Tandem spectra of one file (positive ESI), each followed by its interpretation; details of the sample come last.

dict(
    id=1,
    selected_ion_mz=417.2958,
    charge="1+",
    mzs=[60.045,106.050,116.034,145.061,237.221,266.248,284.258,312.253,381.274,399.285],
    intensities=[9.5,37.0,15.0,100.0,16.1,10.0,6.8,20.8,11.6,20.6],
    label=["C2H6NO+","C3H8NO3+","C4H6NO3+","C5H9N2O3+","C16H29O+ (loss of C5H12N2O5)","C17H32NO+ (loss of C4H9NO5)","C17H34NO2+ (loss of C4H7NO4)","C18H34NO3+ (loss of C3H7NO3)","C21H37N2O4+ (loss of 2 H2O)","C21H39N2O5+ (loss of H2O)"]
)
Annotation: Ion C21H41N2O6+, likely [M+H]+ of C21H40N2O6; structure open. RT = 6.1 min.
Candidates for C21H40N2O6 [M+H]+, with the chance of each: CCCCCCCCCCCCCC(O)CC(=O)NCC(=O)NC(CO)C(=O)O (in silico), p=0.15; CC(C)CCCCCCCCCCC(O)CC(=O)NCC(=O)NC(CO)C(=O)O (in silico), p=0.06; something else, p=0.79

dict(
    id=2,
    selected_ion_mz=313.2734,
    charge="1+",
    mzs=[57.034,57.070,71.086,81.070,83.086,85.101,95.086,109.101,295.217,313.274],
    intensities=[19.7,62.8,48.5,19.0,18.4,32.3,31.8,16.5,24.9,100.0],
    label=["C3H5O+","C4H9+","C5H11+","C6H9+","C6H11+","C6H13+","C7H11+","C8H13+","","C19H37O3+ (precursor)"]
)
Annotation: Ion formula C19H37O3+; adduct and structure open. RT = 6.1 min

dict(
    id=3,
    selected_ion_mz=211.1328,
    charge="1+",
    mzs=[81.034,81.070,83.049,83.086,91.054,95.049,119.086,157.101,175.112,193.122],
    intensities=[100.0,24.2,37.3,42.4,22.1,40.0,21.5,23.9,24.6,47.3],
    label=["C5H5O+ (loss of C7H14O2)","C6H9+ (loss of C6H10O3)","C5H7O+ (loss of C7H12O2)","C6H11+ (loss of C6H8O3)","C7H7+ (loss of C5H12O3)","C6H7O+ (loss of C6H12O2)","C9H11+ (loss of C3H8O3)","C12H13+ (loss of 3 H2O)","C12H15O+ (loss of 2 H2O)","C12H17O2+ (loss of H2O)"]
)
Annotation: Ion formula C12H19O3+; adduct and structure open. RT = 6.1 min

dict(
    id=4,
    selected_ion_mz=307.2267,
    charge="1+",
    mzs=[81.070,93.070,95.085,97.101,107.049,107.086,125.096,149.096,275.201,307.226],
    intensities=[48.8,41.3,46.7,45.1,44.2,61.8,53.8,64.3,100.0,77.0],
    label=["C6H9+","C7H9+","C7H11+","C7H13+","C7H7O+","C8H11+","C8H13O+ (loss of C11H18O2)","C10H13O+ (loss of C9H18O2)","C18H27O2+ (loss of CH4O)","C19H31O3+ (precursor)"]
)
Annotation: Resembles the [M+H-H2O]+ spectrum of FA 18:3;O2 (m/z 293.2111); the precursor differs by +CH2. 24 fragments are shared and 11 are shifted. That gives C19H31O3+. Most simply one more CH2 (methylated form or homolog), position undetermined. The scaffold is a hypothesis. RT = 6.1 min

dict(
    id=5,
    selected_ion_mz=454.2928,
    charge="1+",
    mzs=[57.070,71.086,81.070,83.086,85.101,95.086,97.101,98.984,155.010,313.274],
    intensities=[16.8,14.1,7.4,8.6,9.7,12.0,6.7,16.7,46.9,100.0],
    label=["C4H9+","C5H11+","C6H9+","C6H11+","C6H13+","C7H11+","C7H13+","H4O4P+","C3H8O5P+","C19H37O3+ (loss of C2H8NO4P)"]
)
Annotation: Lipid: LPE 16:0 (C21H44NO7P, [M+H]+). RT = 6.1 min

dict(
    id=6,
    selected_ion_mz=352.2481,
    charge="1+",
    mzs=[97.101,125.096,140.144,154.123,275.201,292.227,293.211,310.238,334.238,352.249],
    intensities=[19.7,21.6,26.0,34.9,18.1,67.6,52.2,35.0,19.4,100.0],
    label=["C7H13+","C8H13O+","C9H18N+","C9H16NO+ (loss of C11H18O3)","C18H27O2+ (loss of C2H7NO2)","C18H30NO2+ (loss of C2H4O2)","C18H29O3+ (loss of C2H5NO)","C18H32NO3+ (loss of C2H2O)","C20H32NO3+ (loss of H2O)","C20H34NO4+ (precursor)"]
)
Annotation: Ion formula C20H34NO4+; adduct and structure open. RT = 6.1 min

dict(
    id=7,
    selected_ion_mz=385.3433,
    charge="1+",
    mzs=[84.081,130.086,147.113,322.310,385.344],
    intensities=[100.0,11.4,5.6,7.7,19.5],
    label=["C5H10N+","C6H12NO2+","C6H15N2O2+","C21H40NO+ (loss of CH5NO2)","C22H45N2O3+ (precursor)"]
)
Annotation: Ion C22H45N2O3+, likely [M+H]+ of C22H44N2O3; structure open. Class: Carboxylic acids and derivatives. RT = 6.2 min.
Candidates for C22H44N2O3 [M+H]+, with the chance of each: 2-amino-6-(hexadecanoylamino)hexanoic acid, CCCCCCCCCCCCCCCC(=O)NCCCCC(N)C(=O)O, p=0.18; Lys-C16:0, CCCCCCCCCCCCCCCC(=O)NC(CCCCN)C(=O)O, p=0.12; something else, p=0.70

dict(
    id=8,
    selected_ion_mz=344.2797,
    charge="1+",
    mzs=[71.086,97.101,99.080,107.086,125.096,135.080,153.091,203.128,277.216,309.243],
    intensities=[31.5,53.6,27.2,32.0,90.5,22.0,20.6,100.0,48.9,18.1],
    label=["C5H11+","C7H13+","C6H11O+","C8H11+","C8H13O+","C9H11O+","C9H13O2+ (loss of C10H25NO2)","C10H19O4+ (loss of C9H19N)","C18H29O2+ (loss of CH9NO2)","C19H33O3+ (loss of H2O + NH3)"]
)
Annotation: Ion formula C19H38NO4+; adduct and structure open. Class: Fatty Acyls. RT = 6.3 min

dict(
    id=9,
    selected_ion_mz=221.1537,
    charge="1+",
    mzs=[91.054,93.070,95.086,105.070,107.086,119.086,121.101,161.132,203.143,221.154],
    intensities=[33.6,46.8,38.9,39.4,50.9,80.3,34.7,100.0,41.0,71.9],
    label=["C7H7+ (loss of C7H14O2)","C7H9+ (loss of C7H12O2)","C7H11+ (loss of C7H10O2)","C8H9+ (loss of C6H12O2)","C8H11+ (loss of C6H10O2)","C9H11+ (loss of C5H10O2)","","C12H17+ (loss of C2H4O2)","C14H19O+ (loss of H2O)","C14H21O2+ (precursor)"]
)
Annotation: Ion formula C14H21O2+; adduct and structure open. RT = 6.3 min

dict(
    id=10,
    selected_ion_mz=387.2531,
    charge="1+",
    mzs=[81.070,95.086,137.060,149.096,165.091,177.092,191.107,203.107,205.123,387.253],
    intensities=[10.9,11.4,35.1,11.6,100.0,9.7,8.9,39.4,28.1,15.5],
    label=["C6H9+","C7H11+","C8H9O2+","C10H13O+","C10H13O2+","C11H13O2+","C12H15O2+ (loss of C12H20O2)","C13H15O2+ (loss of C11H20O2)","C13H17O2+ (loss of C11H18O2)","C24H35O4+ (precursor)"]
)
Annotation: Ion formula C24H35O4+; adduct and structure open. Class: Prenol lipids. RT = 6.3 min

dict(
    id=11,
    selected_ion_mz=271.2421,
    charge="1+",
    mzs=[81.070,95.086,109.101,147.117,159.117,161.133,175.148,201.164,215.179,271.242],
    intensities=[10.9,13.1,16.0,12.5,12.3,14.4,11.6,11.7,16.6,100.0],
    label=["C6H9+ (loss of C14H22)","C7H11+ (loss of C13H20)","C8H13+ (loss of C12H18)","C11H15+ (loss of C9H16)","C12H15+ (loss of C8H16)","C12H17+ (loss of C8H14)","C13H19+ (loss of C7H12)","C15H21+ (loss of C5H10)","C16H23+ (loss of C4H8)","C20H31+ (precursor)"]
)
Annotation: Ion formula C20H31+; adduct and structure open. RT = 6.3 min

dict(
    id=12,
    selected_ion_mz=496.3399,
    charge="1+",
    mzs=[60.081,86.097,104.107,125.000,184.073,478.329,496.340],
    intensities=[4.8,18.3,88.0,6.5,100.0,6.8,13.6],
    label=["C3H10N+","C5H12N+","C5H14NO+","C2H6O4P+","C5H15NO4P+","C24H49NO6P+ (loss of H2O)","C24H51NO7P+ (precursor)"]
)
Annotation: Fragments are those of a lysophosphatidylcholine. Mass fits LPC 16:0, C24H50NO7P, as [M+H]+. RT = 6.3 min

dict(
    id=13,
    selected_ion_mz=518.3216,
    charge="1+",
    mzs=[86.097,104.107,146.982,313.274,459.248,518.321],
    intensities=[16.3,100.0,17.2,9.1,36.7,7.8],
    label=["C5H12N+","C5H14NO+","C2H5NaO4P+","C19H37O3+","C21H41NaO7P+ (loss of C3H9N)","C24H50NNaO7P+ (precursor)"]
)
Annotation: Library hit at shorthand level: LPC 16:0 | C24H50NO7P | [M+Na]+. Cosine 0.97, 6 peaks. RT = 6.3 min

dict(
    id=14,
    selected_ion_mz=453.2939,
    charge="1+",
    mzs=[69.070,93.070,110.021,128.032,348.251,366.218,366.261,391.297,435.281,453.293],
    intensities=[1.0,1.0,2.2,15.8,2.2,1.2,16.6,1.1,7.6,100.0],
    label=["C5H9+","C7H9+","C3H5NNaO2+","C3H7NNaO3+","C19H35NNaO3+ (loss of C3H7NO3)","","C19H37NNaO4+ (loss of C3H5NO2)","","","C22H42N2NaO6+ (precursor)"]
)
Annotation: Ion C22H42N2NaO6+, likely [M+Na]+ of C22H42N2O6; structure open. Class: Carboxylic acids and derivatives. RT = 6.3 min.
Candidates for C22H42N2O6 [M+Na]+, with the chance of each: N-3-hydroxy-13-methyl-hexadecanoyl glycyl-serine, CC(C)CCCCCCCCCCCC(O)CC(=O)NCC(=O)NC(CO)C(=O)O, p=0.44; CCCCCCCCCCCCCCC(O)CC(=O)NCC(=O)NC(CO)C(=O)O (in silico), p=0.05; something else, p=0.51

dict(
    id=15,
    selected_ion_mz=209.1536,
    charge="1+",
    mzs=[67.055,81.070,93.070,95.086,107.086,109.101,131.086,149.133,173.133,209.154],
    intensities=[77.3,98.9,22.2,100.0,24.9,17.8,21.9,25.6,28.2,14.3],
    label=["C5H7+ (loss of C8H14O2)","C6H9+ (loss of C7H12O2)","C7H9+ (loss of C6H12O2)","C7H11+ (loss of C6H10O2)","C8H11+ (loss of C5H10O2)","C8H13+ (loss of C5H8O2)","C10H11+ (loss of C3H10O2)","C11H17+ (loss of C2H4O2)","C13H17+ (loss of 2 H2O)","C13H21O2+ (precursor)"]
)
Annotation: Ion formula C13H21O2+; adduct and structure open. RT = 6.3 min

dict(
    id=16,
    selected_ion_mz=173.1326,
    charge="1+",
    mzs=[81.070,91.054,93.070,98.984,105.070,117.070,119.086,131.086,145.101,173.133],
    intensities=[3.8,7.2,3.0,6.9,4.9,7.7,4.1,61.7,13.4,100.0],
    label=["C6H9+ (loss of C7H8)","C7H7+ (loss of C6H10)","C7H9+ (loss of C6H8)","","C8H9+ (loss of C5H8)","C9H9+ (loss of C4H8)","C9H11+ (loss of C4H6)","C10H11+ (loss of C3H6)","C11H13+ (loss of C2H4)","C13H17+ (precursor)"]
)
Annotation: Ion formula C13H17+; adduct and structure open. RT = 6.3 min

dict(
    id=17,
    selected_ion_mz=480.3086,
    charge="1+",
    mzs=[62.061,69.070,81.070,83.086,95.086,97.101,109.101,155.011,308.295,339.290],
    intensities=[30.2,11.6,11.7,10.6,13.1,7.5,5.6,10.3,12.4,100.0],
    label=["C2H8NO+","C5H9+","C6H9+","C6H11+","C7H11+","C7H13+","C8H13+","C3H8O5P+","C20H38NO+ (loss of C3H9O6P)","C21H39O3+ (loss of C2H8NO4P)"]
)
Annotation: Level 3: LPE 18:1 | C23H46NO7P | [M+H]+. RT = 6.3 min

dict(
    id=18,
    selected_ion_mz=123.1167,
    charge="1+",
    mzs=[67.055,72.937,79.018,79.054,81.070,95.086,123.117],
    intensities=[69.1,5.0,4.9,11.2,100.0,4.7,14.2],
    label=["C5H7+ (loss of C4H8)","","","C6H7+ (loss of C3H8)","C6H9+ (loss of C3H6)","C7H11+ (loss of C2H4)","C9H15+ (precursor)"]
)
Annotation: Ion formula C9H15+; adduct and structure open. May be an in-source fragment. RT = 6.3 min

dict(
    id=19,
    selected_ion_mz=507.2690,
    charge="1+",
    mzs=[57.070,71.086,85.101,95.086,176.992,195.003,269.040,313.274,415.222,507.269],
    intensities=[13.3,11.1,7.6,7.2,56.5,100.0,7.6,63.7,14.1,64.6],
    label=["C4H9+","C5H11+","C6H13+","C7H11+","C3H7NaO5P+","C3H9NaO6P+","C6H15NaO8P+","C19H37O3+ (loss of C3H8NaO6P)","C19H37NaO6P+ (loss of C3H8O3)","C22H45NaO9P+ (precursor)"]
)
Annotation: [M+Na]+ of LPG 16:0, C22H45O9P. RT = 6.4 min

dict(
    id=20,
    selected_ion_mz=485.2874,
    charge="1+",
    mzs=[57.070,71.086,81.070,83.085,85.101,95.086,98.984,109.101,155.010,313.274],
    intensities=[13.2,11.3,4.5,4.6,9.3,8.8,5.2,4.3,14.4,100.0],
    label=["","","","","","","","C8H13+","C3H8O5P+","C19H37O3+ (loss of C3H9O6P)"]
)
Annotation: [M+H]+ of C22H45O9P. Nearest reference: LPG 16:0; the fit is partial. The spectrum gives chain length, not branching or attachment site. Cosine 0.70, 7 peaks. RT = 6.4 min

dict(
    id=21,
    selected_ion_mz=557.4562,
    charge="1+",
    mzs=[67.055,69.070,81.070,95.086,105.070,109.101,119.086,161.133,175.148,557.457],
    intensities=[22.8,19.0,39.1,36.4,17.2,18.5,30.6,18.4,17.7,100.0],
    label=["C5H7+","C5H9+","C6H9+","C7H11+","C8H9+","C8H13+","C9H11+","C12H17+","C13H19+","C36H61O4+ (precursor)"]
)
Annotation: Ion formula C36H61O4+; adduct and structure open. RT = 6.4 min

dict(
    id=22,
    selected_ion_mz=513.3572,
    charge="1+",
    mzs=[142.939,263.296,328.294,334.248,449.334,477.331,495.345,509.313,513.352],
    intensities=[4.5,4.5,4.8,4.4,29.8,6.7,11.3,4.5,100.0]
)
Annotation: Not annotated. RT = 6.4 min

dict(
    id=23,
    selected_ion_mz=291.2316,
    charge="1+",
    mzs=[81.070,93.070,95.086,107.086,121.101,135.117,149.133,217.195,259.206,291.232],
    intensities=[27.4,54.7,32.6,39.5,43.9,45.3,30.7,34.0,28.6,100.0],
    label=["C6H9+","C7H9+ (loss of C12H22O2)","C7H11+ (loss of C12H20O2)","C8H11+ (loss of C11H20O2)","","C10H15+ (loss of C9H16O2)","C11H17+ (loss of C8H14O2)","C16H25+ (loss of C3H6O2)","C18H27O+ (loss of CH4O)","C19H31O2+ (precursor)"]
)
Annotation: Ion formula C19H31O2+; adduct and structure open. RT = 6.4 min

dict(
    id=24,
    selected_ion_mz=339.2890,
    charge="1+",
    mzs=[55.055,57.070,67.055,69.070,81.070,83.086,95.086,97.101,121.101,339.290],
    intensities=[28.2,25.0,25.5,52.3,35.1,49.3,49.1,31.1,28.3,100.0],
    label=["C4H7+","C4H9+","C5H7+","C5H9+","C6H9+","C6H11+","C7H11+","C7H13+","","C21H39O3+ (precursor)"]
)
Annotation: Ion C21H39O3+, likely [M+H-H2O]+ of C21H40O4; structure open. Class: Glycerolipids. RT = 6.4 min

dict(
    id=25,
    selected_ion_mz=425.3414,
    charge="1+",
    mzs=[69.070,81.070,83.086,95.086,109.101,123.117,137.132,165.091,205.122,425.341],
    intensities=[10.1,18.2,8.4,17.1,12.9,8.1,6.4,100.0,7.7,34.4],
    label=["C5H9+","C6H9+","C6H11+","C7H11+","C8H13+","C9H15+","C10H17+","C10H13O2+","C13H17O2+","C29H45O2+ (precursor)"]
)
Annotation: Ion formula C29H45O2+; adduct and structure open. Class: Prenol lipids. RT = 6.4 min

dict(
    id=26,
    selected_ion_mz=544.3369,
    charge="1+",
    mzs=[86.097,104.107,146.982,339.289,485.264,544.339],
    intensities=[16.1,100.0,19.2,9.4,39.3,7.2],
    label=["C5H12N+","C5H14NO+","C2H5NaO4P+","C21H39O3+","C23H43NaO7P+ (loss of C3H9N)","C26H52NNaO7P+ (precursor)"]
)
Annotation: [M+Na]+ of LPC 18:1, C26H52NO7P; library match, given at the level the spectrum supports. RT = 6.5 min

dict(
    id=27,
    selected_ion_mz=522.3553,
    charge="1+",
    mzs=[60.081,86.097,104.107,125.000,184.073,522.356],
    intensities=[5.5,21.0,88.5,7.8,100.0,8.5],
    label=["C3H10N+","C5H12N+","C5H14NO+","C2H6O4P+","C5H15NO4P+","C26H53NO7P+ (precursor)"]
)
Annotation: Level 3: LPC 18:1 | C26H52NO7P | [M+H]+. RT = 6.5 min

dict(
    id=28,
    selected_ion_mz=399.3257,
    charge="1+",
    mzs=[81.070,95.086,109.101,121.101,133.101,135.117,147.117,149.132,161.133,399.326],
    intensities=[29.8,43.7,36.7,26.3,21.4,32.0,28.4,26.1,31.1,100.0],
    label=["C6H9+","C7H11+","C8H13+","","C10H13+","C10H15+","C11H15+","C11H17+","C12H17+","C27H43O2+ (precursor)"]
)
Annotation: Level 3: related to the [M+H-2H2O]+ ion of ChenoDeoxyCholic acid, CC(CCC(=O)O)C1CCC2C3C(O)CC4CC(O)CCC4(C)C3CCC12C, with +C3H6 (+42.0470 Da). 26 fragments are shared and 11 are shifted. Ion formula C27H43O2+. Treat the relationship as a lead only. RT = 6.5 min

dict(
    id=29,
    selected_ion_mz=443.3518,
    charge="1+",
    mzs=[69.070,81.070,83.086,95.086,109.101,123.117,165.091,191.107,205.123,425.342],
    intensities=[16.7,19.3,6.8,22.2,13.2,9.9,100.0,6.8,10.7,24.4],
    label=["C5H9+","C6H9+","C6H11+","C7H11+","C8H13+","C9H15+","C10H13O2+","C12H15O2+","C13H17O2+","C29H45O2+ (loss of H2O)"]
)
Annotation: Ion formula C29H47O3+; adduct and structure open. RT = 6.5 min.
Candidates, with the chance of each: 13'-carboxy-alpha-tocopherol, Cc1c(C)c2c(c(C)c1O)CCC(C)(CCCC(C)CCCC(C)CCCC(C)C(=O)O)O2 as [M+H-H2O]+, p=0.17; CC(C)=CCCC(C)=CCCC(C)=CCCC(C)(O)CCc1c(C)c(O)c(C)c(C)c1O as [M+H]+, p=0.06; CC(C=O)=CCCC(C)CCCC(C)CCCC1(C)CCc2c(C)c(O)c(C)c(C)c2O1 as [M+H]+ (in silico), p=0.04; something else, p=0.73

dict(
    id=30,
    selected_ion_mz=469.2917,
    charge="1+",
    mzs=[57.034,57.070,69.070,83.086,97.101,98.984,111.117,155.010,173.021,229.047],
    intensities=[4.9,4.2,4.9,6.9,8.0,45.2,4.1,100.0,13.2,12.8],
    label=["C3H5O+","C4H9+","C5H9+","C6H11+","C7H13+","H4O4P+","C8H15+","C3H8O5P+","C3H10O6P+","C6H14O7P+"]
)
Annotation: [M+H]+ of LPG O-16:1, C22H45O8P. RT = 6.5 min

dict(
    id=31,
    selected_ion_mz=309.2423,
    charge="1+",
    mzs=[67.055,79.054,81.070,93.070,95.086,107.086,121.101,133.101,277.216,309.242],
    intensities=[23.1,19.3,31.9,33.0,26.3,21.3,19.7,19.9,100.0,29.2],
    label=["C5H7+","C6H7+","C6H9+","C7H9+","C7H11+","C8H11+","","C10H13+ (loss of C9H20O3)","C18H29O2+ (loss of CH4O)","C19H33O3+ (precursor)"]
)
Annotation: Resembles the [M+H]+ spectrum of FA 18:3;O (m/z 295.2268); the precursor differs by +CH2. 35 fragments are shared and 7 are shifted. Likely C19H32O3, observed as [M+H]+. Likely change: one more CH2 (methylated form or homolog). Treat the relationship as a lead only. RT = 6.5 min

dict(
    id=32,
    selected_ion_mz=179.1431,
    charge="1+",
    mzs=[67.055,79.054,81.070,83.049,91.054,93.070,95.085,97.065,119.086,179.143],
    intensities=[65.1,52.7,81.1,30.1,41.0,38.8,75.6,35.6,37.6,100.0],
    label=["C5H7+ (loss of C7H12O)","C6H7+ (loss of C6H12O)","C6H9+ (loss of C6H10O)","C5H7O+ (loss of C7H12)","C7H7+ (loss of C5H12O)","C7H9+ (loss of C5H10O)","C7H11+ (loss of C5H8O)","C6H9O+ (loss of C6H10)","C9H11+ (loss of C3H8O)","C12H19O+ (precursor)"]
)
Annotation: Ion formula C12H19O+; adduct and structure open. RT = 6.5 min

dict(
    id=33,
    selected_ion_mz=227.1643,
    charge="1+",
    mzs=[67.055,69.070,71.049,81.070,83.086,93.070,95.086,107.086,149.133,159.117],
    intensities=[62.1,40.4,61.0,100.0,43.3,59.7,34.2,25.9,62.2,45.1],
    label=["C5H7+ (loss of C8H16O3)","C5H9+ (loss of C8H14O3)","C4H7O+ (loss of C9H16O2)","C6H9+ (loss of C7H14O3)","C6H11+ (loss of C7H12O3)","C7H9+ (loss of C6H14O3)","C7H11+ (loss of C6H12O3)","C8H11+ (loss of C5H12O3)","C11H17+ (loss of C2H6O3)","C12H15+ (loss of CH8O3)"]
)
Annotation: Ion C13H23O3+, likely [M+H]+ of C13H22O3; structure open. RT = 6.5 min

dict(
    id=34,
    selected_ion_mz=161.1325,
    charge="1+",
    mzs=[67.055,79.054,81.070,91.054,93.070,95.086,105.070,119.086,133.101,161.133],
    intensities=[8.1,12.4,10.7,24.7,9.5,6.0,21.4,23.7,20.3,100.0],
    label=["C5H7+ (loss of C7H10)","C6H7+ (loss of C6H10)","C6H9+ (loss of C6H8)","C7H7+ (loss of C5H10)","C7H9+ (loss of C5H8)","C7H11+ (loss of C5H6)","C8H9+ (loss of C4H8)","C9H11+ (loss of C3H6)","C10H13+ (loss of C2H4)","C12H17+ (precursor)"]
)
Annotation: Ion formula C12H17+; adduct and structure open. RT = 6.5 min

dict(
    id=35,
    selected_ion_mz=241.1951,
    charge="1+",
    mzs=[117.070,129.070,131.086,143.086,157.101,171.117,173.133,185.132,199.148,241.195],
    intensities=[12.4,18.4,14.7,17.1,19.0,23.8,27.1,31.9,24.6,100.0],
    label=["C9H9+ (loss of C9H16)","C10H9+ (loss of C8H16)","C10H11+ (loss of C8H14)","C11H11+ (loss of C7H14)","C12H13+ (loss of C6H12)","C13H15+ (loss of C5H10)","C13H17+ (loss of C5H8)","C14H17+ (loss of C4H8)","C15H19+ (loss of C3H6)","C18H25+ (precursor)"]
)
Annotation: Ion formula C18H25+; adduct and structure open. RT = 6.5 min

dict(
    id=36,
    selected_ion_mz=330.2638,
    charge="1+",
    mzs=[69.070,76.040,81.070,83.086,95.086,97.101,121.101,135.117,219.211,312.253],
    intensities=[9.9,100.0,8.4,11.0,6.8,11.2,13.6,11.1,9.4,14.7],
    label=["C5H9+","C2H6NO2+","C6H9+","C6H11+","C7H11+","C7H13+","","C10H15+ (loss of C8H21NO4)","C16H27+ (loss of C2H9NO4)","C18H34NO3+ (loss of H2O)"]
)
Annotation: 3-hydroxyhexadecanoyl glycine, C18H35NO4, [M+H]+, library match (level 2). SMILES CCCCCCCCCCCCCC(O)CC(=O)NCC(=O)O Branching and double-bond position are not determined by this spectrum. RT = 6.5 min

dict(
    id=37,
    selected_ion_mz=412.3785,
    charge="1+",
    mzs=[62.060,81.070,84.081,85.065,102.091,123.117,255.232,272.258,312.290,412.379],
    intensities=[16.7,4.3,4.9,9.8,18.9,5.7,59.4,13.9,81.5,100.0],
    label=["C2H8NO+","C6H9+","C5H10N+","C5H9O+","C5H12NO+","C9H15+","C16H31O2+ (loss of C9H19NO)","C16H34NO2+ (loss of C9H16O)","C19H38NO2+ (loss of C6H12O)","C25H50NO3+ (precursor)"]
)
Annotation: Ion C25H50NO3+, likely [M+H]+ of C25H49NO3; structure open. RT = 6.5 min.
Candidates for C25H49NO3 [M+H]+, with the chance of each: CCCCCCCCCCCCCC(=O)OCCN1C(C)(C)CC(O)CC1(C)C (in silico), p=0.18; something else, p=0.82

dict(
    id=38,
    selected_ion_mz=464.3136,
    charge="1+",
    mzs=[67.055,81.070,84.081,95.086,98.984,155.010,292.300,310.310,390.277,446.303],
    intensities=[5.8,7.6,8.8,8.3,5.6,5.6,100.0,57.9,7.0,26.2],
    label=["C5H7+","C6H9+","C5H10N+","C7H11+","H4O4P+","C3H8O5P+","C20H38N+ (loss of C3H9O6P)","C20H40NO+ (loss of C3H7O5P)","C20H41NO4P+ (loss of C3H6O2)","C23H45NO5P+ (loss of H2O)"]
)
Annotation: Ion C23H47NO6P+, likely [M+H]+ of C23H46NO6P; structure open. RT = 6.6 min.
Candidates for C23H46NO6P [M+H]+, with the chance of each: CCCCCC=CCC=CCCCCCCCCNCCOP(=O)(O)OCC(O)CO (in silico), p=0.13; something else, p=0.87

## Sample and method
Source given for the study: environmental samples
Instrument: Q Exactive
Method: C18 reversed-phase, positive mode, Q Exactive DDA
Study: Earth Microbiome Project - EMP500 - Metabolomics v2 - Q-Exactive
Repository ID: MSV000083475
